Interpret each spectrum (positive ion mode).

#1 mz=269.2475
109.101:100[C8H13+] 137.132:82[C10H17+] 104.992:56 111.117:54[C8H15+] 123.118:53
ID: The ion is C17H33O2+. (p = 0.98). Retention time: 2.3 min. Collision energy 30.

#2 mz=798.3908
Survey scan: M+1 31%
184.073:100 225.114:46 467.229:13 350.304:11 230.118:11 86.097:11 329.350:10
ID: Unassigned. Retention time: 2.2 min. Collision energy 30.

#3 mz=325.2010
123.081:100[C8H11O+] 109.101:93[C8H13+] 121.102:69[C9H13+] 125.096:62[C8H13O+] 301.703:56
ID: The ion is C18H29O5+. (p = 0.94). Retention time: 2.3 min. Collision energy 30.

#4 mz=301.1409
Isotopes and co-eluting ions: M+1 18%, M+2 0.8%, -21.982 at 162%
301.141:100[C16H22NaO4+ precursor] 97.064:4[C6H9O+] 115.075:2[C6H11O2+] 101.060:2[C5H9O2+] 123.080:2[C8H11O+] 99.044:2[C5H7O2+] 137.096:1[C9H13O+] 113.060:1[C6H9O2+] 118.123:1 95.085:1[C7H11+]
ID: Ion C16H22NaO4+, likely [M+Na]+ of C16H22O4; structure open. (p = 0.91). Retention time: 2.2 min. Collision energy 30.
Chance of each structure for C16H22O4 [M+Na]+: 30% Dibutyl phthalate, CCCCOC(=O)c1ccccc1C(=O)OCCCC; 11% Dibutyl terephthalate, CCCCOC(=O)c1ccc(C(=O)OCCCC)cc1; 6% Diisobutyl phthalate, CC(C)COC(=O)c1ccccc1C(=O)OCC(C)C; 53% other

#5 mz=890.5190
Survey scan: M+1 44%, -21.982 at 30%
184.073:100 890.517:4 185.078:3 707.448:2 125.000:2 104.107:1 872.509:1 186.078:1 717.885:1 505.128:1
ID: Unknown. Retention time: 2.3 min. Collision energy 30.

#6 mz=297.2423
109.101:100[C8H13+] 279.229:79 119.086:66[C9H11+] 135.117:64[C10H15+] 123.081:56[C8H11O+] 121.101:47[C9H13+]
ID: The ion is C18H33O3+. (p = 1.00). Retention time: 2.3 min. Collision energy 30.

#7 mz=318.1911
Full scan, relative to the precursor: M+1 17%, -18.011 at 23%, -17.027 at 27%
99.044:100[C5H7O2+] 97.065:90[C6H9O+] 157.086:56[C8H13O3+] 113.059:45[C6H9O2+] 101.060:44[C5H9O2+] 115.075:41[C6H11O2+] 123.081:40[C8H11O+]
ID: Best ion formula, uncertain: C15H28NO6+. (p = 0.87). Retention time: 2.1 min. Collision energy 30.

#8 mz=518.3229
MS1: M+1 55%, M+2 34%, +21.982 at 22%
184.073:100[C5H15NO4P+] 104.107:75[C5H14NO+] 99.044:16[C5H7O2+] 171.135:14 54.995:12 120.120:11
ID: LPC 18:3, C26H48NO7P, [M+H]+; lysophosphatidylcholine by its class-specific fragments. Retention time: 2.2 min. Collision energy 30.

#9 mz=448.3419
448.342:100[C27H46NO4+ precursor] 88.112:83[C5H14N+] 85.028:54[C4H5O2+] 99.044:20[C5H7O2+] 95.085:18[C7H11+] 109.101:17[C8H13+] 97.065:16[C6H9O+]
ID: The ion is C27H46NO4+. (p = 0.98). Retention time: 2.3 min. Collision energy 30.

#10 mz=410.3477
85.101:100[C6H13+] 71.086:95[C5H11+] 83.086:60[C6H11+] 89.060:54 133.087:52 57.070:52[C4H9+] 276.059:45 355.214:39
ID: Ion C21H48NO6+, likely [M+NH4]+ of C21H44O6; structure open. Class: Organooxygen compounds. (p = 0.95). Retention time: 2.3 min. Collision energy 30.
Chance of each structure for C21H44O6 [M+NH4]+: 9% CCCCCCCCCCOCC(C)OCCOCCOCCOCCO (in silico); 5% CCCCCCCCCCOCCCOCCOCCOCCOCCO (in silico); 86% other

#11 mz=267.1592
123.081:100[C8H11O+] 121.101:80[C9H13+] 169.085:71[C9H13O3+ (C6H10O lost)] 109.101:55[C8H13+] 153.185:48 90.073:39
ID: The ion is C15H23O4+. (p = 0.95). Retention time: 2.3 min. Collision energy 30.

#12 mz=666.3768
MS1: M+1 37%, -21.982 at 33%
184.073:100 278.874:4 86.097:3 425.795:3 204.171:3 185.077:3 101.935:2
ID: Unknown. Retention time: 2.3 min. Collision energy 30.

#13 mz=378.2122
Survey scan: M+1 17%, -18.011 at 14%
99.044:100[C5H7O2+] 97.065:87[C6H9O+] 57.033:60[C3H5O+] 100.112:51 113.059:46[C6H9O2+] 101.059:40[C5H9O2+] 123.080:38[C8H11O+] 115.075:38[C6H11O2+] 55.054:32[C4H7+] 71.049:32[C4H7O+]
ID: The ion is C17H32NO8+. (p = 0.91). Retention time: 2.2 min. Collision energy 30.

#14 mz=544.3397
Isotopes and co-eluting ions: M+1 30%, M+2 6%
184.073:100[C5H15NO4P+] 104.107:43[C5H14NO+] 544.339:11[C28H51NO7P+ precursor] 526.328:5[C28H49NO6P+ (H2O lost)] 86.096:5[C5H12N+] 125.000:2 258.110:2 185.077:1 60.081:1
ID: Fragments are those of a lysophosphatidylcholine. Mass fits LPC 20:4, C28H50NO7P, as [M+H]+. Retention time: 2.3 min. Collision energy 30.

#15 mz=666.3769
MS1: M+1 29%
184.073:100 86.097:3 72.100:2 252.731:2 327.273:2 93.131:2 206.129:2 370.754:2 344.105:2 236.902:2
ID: Unknown. Retention time: 2.2 min. Collision energy 30.

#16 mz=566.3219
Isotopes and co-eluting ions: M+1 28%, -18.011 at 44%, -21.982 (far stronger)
184.073:100 507.249:89[C25H41NaO7P+ (C3H9N lost)] 104.107:63[C5H14NO+] 146.982:19[C2H5NaO4P+] 566.322:18[C28H50NNaO7P+ precursor] 86.096:12[C5H12N+] 65.051:7 133.101:6[C10H13+]
ID: The ion is C28H50NNaO7P+. Class: Glycerophospholipids. (p = 1.00). Retention time: 2.3 min. Collision energy 30.

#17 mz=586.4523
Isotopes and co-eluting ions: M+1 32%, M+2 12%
89.060:100[C4H9O2+] 133.086:85[C6H13O3+] 85.101:44[C6H13+] 71.085:36[C5H11+] 177.112:35[C8H17O4+] 100.016:32 124.088:27 295.083:26 380.177:23
ID: Ion C29H64NO10+, likely [M+NH4]+ of C29H60O10; structure open. Class: Organooxygen compounds. (p = 0.92). Retention time: 2.3 min. Collision energy 30.
Chance of each structure for C29H60O10 [M+NH4]+: 50% CCCCCCCCCCCOCCOCCOCCOCCOCCOCCOCCOCCOCCO; 50% other

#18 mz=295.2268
123.117:100[C9H15+] 109.101:71[C8H13+] 295.227:50[C18H31O3+ precursor] 137.097:43[C9H13O+] 277.217:42 148.106:30 290.175:28
ID: The ion is C18H31O3+. (p = 0.99). Retention time: 2.2 min. Collision energy 30.

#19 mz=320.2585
62.060:100[C2H8NO+] 113.059:55[C6H9O2+] 127.020:48 123.081:45[C8H11O+] 81.102:44
ID: The ion is C20H34NO2+. (p = 0.97). Retention time: 2.3 min. Collision energy 30.

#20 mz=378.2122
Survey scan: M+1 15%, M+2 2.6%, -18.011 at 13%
99.044:100[C5H7O2+] 97.065:90[C6H9O+] 57.034:65[C3H5O+] 101.059:48[C5H9O2+] 131.070:42[C6H11O3+] 69.034:40[C4H5O+] 59.049:37[C3H7O+] 55.054:36[C4H7+] 73.065:36[C4H9O+] 345.880:34
ID: Best ion formula, uncertain: C17H32NO8+. (p = 0.54). Retention time: 2.3 min. Collision energy 30.
Chance of each structure for C17H28O8 [M+NH4]+: 17% C(OCC(COCC1CO1)(COCC1CO1)COCC1CO1)C1CO1; 83% other

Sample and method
Source: Caenorhabditis elegans
Mass spectrometer: Thermo Orbitrap ID-X Tribrid
Sample metadata: material: whole worms (day 1 adults); medium: NGM plates with OP50, 51 mM NaCl; genotype: osm-8(dr170) ptr-23(dr180) double mutant; method: positive mode lipidomics, C18; time: day 1 adult; chromatography: Reversed phase; Thermo Accucore Vanquish C18+ UHPLC (100 x 2.1mm, 1.5um)
Project: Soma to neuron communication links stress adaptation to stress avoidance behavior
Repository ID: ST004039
